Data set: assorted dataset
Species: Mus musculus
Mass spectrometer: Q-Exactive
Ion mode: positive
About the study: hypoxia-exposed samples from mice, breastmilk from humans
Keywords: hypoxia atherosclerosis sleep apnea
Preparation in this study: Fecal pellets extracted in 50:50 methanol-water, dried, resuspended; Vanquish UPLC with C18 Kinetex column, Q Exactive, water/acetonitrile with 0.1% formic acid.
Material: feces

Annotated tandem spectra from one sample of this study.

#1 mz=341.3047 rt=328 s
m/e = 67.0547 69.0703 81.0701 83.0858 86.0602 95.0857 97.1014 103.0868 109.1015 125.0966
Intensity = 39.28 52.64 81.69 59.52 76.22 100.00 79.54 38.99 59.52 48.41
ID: The ion is C21H41O3+.
Candidates for C21H40O3 [M+H]+, with the chance of each: (2-heptadec-8-enyl-1,3-dioxolan-4-yl)methanol, CCCCCCCCC=CCCCCCCCC1OCC(CO)O1 14%; other 86%
Assigned peaks: 67.0547 C5H7+; 69.0703 C5H9+; 81.0701 C6H9+; 83.0858 C6H11+; 95.0857 C7H11+; 97.1014 C7H13+; 109.1015 C8H13+; 125.0966 C8H13O+

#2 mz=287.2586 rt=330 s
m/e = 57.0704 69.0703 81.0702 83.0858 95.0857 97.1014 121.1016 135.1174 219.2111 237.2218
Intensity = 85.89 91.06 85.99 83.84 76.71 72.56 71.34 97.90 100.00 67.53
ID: Likely formula C17H34O3 ([M+H]+, ion C17H35O3+). Class: Fatty Acyls.
Candidates for C17H34O3 [M+H]+, with the chance of each: methyl 10-hydroxyhexadecanoate, CCCCCCC(O)CCCCCCCCC(=O)OC 5%; methyl 9-hydroxyhexadecanoate, CCCCCCCC(O)CCCCCCCC(=O)OC 5%; Methyl 16-hydroxyhexadecanoate, COC(=O)CCCCCCCCCCCCCCCO 4%; methyl 8-hydroxyhexadecanoate, CCCCCCCCC(O)CCCCCCC(=O)OC 3%; methyl 7-hydroxyhexadecanoate, CCCCCCCCCC(O)CCCCCC(=O)OC 3%; other 80%
Assigned peaks: 57.0704 C4H9+; 69.0703 C5H9+; 81.0702 C6H9+; 83.0858 C6H11+; 95.0857 C7H11+; 97.1014 C7H13+; 219.2111 C16H27+ loss of CH8O3; 237.2218 C16H29O+ loss of CH6O2

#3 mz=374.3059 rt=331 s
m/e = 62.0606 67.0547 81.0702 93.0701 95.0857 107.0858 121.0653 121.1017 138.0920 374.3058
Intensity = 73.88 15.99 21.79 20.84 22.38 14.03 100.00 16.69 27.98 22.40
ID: Level 3: NAE 22:5 | C24H39NO2 | [M+H]+. Double-bond position and branching are not determined.
Assigned peaks: 62.0606 C2H8NO+; 67.0547 C5H7+; 81.0702 C6H9+; 93.0701 C7H9+; 95.0857 C7H11+; 107.0858 C8H11+; 121.0653 C8H9O+; 138.0920 C8H12NO+; 374.3058 C24H40NO2+ precursor

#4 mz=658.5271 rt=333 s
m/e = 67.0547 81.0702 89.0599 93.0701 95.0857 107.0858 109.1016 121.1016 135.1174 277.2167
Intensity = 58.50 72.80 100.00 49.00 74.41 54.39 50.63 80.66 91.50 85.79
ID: The ion is C37H72NO8+.
Assigned peaks: 67.0547 C5H7+; 81.0702 C6H9+; 93.0701 C7H9+; 95.0857 C7H11+; 107.0858 C8H11+; 109.1016 C8H13+; 277.2167 C18H29O2+

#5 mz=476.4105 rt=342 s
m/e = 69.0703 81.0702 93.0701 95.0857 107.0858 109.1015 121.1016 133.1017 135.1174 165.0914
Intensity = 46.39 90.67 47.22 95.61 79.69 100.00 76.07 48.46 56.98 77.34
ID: Likely formula C30H50O3 ([M+NH4]+, ion C30H54NO3+). Class: Prenol lipids.
Assigned peaks: 69.0703 C5H9+; 81.0702 C6H9+; 93.0701 C7H9+; 95.0857 C7H11+; 107.0858 C8H11+; 109.1015 C8H13+; 133.1017 C10H13+; 165.0914 C10H13O2+

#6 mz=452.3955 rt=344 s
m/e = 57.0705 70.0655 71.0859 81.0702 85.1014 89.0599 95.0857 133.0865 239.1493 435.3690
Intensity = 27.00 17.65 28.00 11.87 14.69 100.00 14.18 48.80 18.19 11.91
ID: Likely formula C24H50O6 ([M+NH4]+, ion C24H54NO6+). Class: Organooxygen compounds.
Candidates for C24H50O6 [M+NH4]+, with the chance of each: CCCCCCCCCCCCCCOCCOCCOCCOCCOCCO 54%; other 46%
Assigned peaks: 57.0705 C4H9+; 71.0859 C5H11+; 81.0702 C6H9+; 85.1014 C6H13+; 95.0857 C7H11+; 239.1493 C10H23O6+; 435.3690 C24H51O6+ loss of NH3

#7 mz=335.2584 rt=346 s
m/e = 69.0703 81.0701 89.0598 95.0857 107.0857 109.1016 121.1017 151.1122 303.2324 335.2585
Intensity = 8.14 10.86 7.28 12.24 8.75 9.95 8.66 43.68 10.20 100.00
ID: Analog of FA 18:4; mass difference +58.0419, +C3H6O. (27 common, 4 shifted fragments) So [M+H]+ of C21H34O3. Treat the relationship as a lead only.
Assigned peaks: 69.0703 C5H9+; 81.0701 C6H9+; 95.0857 C7H11+; 107.0857 C8H11+; 109.1016 C8H13+; 151.1122 C10H15O+; 335.2585 C21H35O3+ precursor

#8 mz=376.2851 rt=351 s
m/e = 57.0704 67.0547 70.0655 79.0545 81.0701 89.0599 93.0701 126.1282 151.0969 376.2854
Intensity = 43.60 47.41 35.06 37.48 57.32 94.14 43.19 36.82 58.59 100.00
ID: The ion is C23H38NO3+.
Assigned peaks: 57.0704 C4H9+; 67.0547 C5H7+; 70.0655 C4H8N+; 79.0545 C6H7+; 81.0701 C6H9+; 93.0701 C7H9+; 126.1282 C8H16N+; 376.2854 C23H38NO3+ precursor

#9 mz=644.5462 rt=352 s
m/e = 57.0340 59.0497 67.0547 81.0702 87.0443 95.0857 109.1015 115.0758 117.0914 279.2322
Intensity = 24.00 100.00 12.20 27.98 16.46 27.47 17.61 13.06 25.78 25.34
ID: The ion is C37H74NO7+. Another ion of the same compound would help confirm this.
Assigned peaks: 57.0340 C3H5O+; 59.0497 C3H7O+; 67.0547 C5H7+; 81.0702 C6H9+; 87.0443 C4H7O2+; 95.0857 C7H11+; 109.1015 C8H13+; 115.0758 C6H11O2+; 117.0914 C6H13O2+; 279.2322 C18H31O2+

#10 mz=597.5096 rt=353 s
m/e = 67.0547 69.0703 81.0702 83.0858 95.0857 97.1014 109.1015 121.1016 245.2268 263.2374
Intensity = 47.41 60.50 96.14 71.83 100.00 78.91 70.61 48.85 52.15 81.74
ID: The ion is C36H69O6+.
Assigned peaks: 67.0547 C5H7+; 69.0703 C5H9+; 81.0702 C6H9+; 83.0858 C6H11+; 95.0857 C7H11+; 97.1014 C7H13+; 109.1015 C8H13+; 245.2268 C18H29+; 263.2374 C18H31O+

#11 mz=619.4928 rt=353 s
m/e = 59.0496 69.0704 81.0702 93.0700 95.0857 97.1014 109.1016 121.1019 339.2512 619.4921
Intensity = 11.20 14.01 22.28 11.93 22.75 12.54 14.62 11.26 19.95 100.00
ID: The ion is C36H68NaO6+. Another ion of the same compound would help confirm this.
Assigned peaks: 59.0496 C3H7O+; 69.0704 C5H9+; 81.0702 C6H9+; 93.0700 C7H9+; 95.0857 C7H11+; 97.1014 C7H13+; 109.1016 C8H13+; 339.2512 C18H36NaO4+; 619.4921 C36H68NaO6+ precursor

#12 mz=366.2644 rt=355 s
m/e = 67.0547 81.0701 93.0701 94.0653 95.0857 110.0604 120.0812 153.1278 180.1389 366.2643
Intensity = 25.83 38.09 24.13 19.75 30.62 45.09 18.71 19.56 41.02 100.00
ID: The ion is C21H36NO4+.
Assigned peaks: 67.0547 C5H7+; 81.0701 C6H9+; 93.0701 C7H9+; 94.0653 C6H8N+; 95.0857 C7H11+; 110.0604 C6H8NO+; 120.0812 C8H10N+; 153.1278 C10H17O+; 180.1389 C11H18NO+; 366.2643 C21H36NO4+ precursor

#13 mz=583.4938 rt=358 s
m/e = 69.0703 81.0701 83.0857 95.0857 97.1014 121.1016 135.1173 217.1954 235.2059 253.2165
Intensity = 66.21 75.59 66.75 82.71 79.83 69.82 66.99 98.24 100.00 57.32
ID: The ion is C35H67O6+. Another ion of the same compound would help confirm this.
Assigned peaks: 69.0703 C5H9+; 81.0701 C6H9+; 83.0857 C6H11+; 95.0857 C7H11+; 97.1014 C7H13+; 217.1954 C16H25+; 235.2059 C16H27O+; 253.2165 C16H29O2+

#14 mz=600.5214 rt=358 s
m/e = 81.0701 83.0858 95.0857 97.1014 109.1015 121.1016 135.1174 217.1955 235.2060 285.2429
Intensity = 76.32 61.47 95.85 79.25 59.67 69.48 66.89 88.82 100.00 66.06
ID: Likely formula C35H66O6 ([M+NH4]+, ion C35H70NO6+).
Assigned peaks: 81.0701 C6H9+; 83.0858 C6H11+; 95.0857 C7H11+; 97.1014 C7H13+; 109.1015 C8H13+; 217.1955 C16H25+; 235.2060 C16H27O+; 285.2429 C17H33O3+

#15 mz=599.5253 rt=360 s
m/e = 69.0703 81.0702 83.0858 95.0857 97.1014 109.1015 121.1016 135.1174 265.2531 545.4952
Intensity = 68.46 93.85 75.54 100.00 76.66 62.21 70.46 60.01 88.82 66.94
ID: Formula only (level 4): C36H70O6, [M+H]+.
Assigned peaks: 69.0703 C5H9+; 81.0702 C6H9+; 83.0858 C6H11+; 95.0857 C7H11+; 97.1014 C7H13+; 109.1015 C8H13+; 265.2531 C18H33O+; 545.4952 C36H65O3+ loss of 3 H2O

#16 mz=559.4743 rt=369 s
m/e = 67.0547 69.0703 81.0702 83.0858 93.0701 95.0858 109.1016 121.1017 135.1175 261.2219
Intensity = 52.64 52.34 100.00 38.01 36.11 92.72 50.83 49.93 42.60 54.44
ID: Tentative composition C36H63O4+.
Assigned peaks: 67.0547 C5H7+; 69.0703 C5H9+; 81.0702 C6H9+; 83.0858 C6H11+; 93.0701 C7H9+; 95.0858 C7H11+; 109.1016 C8H13+; 261.2219 C18H29O+

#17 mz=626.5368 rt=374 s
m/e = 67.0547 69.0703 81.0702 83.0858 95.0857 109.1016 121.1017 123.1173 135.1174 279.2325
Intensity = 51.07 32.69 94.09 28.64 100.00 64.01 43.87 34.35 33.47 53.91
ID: Likely formula C37H68O6 ([M+NH4]+, ion C37H72NO6+).
Candidates for C37H68O6 [M+NH4]+, with the chance of each: CCCCCCC(O)CC=CCCCCCCCC(=O)OCOC(=O)CCCCCCCC=CCC(O)CCCCCC 9%; CCCCCC=CCC(O)CCCCCCCCC(=O)OCOC(=O)CCCCCCCCC(O)CC=CCCCCC 5%; other 86%
Assigned peaks: 67.0547 C5H7+; 69.0703 C5H9+; 81.0702 C6H9+; 83.0858 C6H11+; 95.0857 C7H11+; 109.1016 C8H13+; 123.1173 C9H15+; 279.2325 C18H31O2+

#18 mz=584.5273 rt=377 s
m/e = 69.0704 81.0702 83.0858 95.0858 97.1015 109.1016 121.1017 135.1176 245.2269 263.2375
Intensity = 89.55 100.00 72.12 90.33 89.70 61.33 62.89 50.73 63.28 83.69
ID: The ion is C35H70NO5+.
Assigned peaks: 69.0704 C5H9+; 81.0702 C6H9+; 83.0858 C6H11+; 95.0858 C7H11+; 97.1015 C7H13+; 109.1016 C8H13+; 245.2269 C18H29+; 263.2375 C18H31O+

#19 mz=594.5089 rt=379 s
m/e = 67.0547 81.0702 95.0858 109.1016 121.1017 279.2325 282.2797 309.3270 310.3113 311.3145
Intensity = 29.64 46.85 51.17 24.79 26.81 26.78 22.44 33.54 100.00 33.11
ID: The ion is C36H68NO5+.
Assigned peaks: 67.0547 C5H7+; 81.0702 C6H9+; 95.0858 C7H11+; 109.1016 C8H13+; 279.2325 C18H31O2+; 282.2797 C18H36NO+; 310.3113 C20H40NO+

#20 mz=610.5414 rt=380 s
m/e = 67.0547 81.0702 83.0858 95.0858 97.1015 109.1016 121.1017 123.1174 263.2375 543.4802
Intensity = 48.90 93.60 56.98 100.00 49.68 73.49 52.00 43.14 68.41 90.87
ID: The ion is C37H72NO5+. Another ion of the same compound would help confirm this.
Assigned peaks: 67.0547 C5H7+; 81.0702 C6H9+; 83.0858 C6H11+; 95.0858 C7H11+; 97.1015 C7H13+; 109.1016 C8H13+; 123.1174 C9H15+; 263.2375 C18H31O+; 543.4802 C36H63O3+ loss of CH9NO2
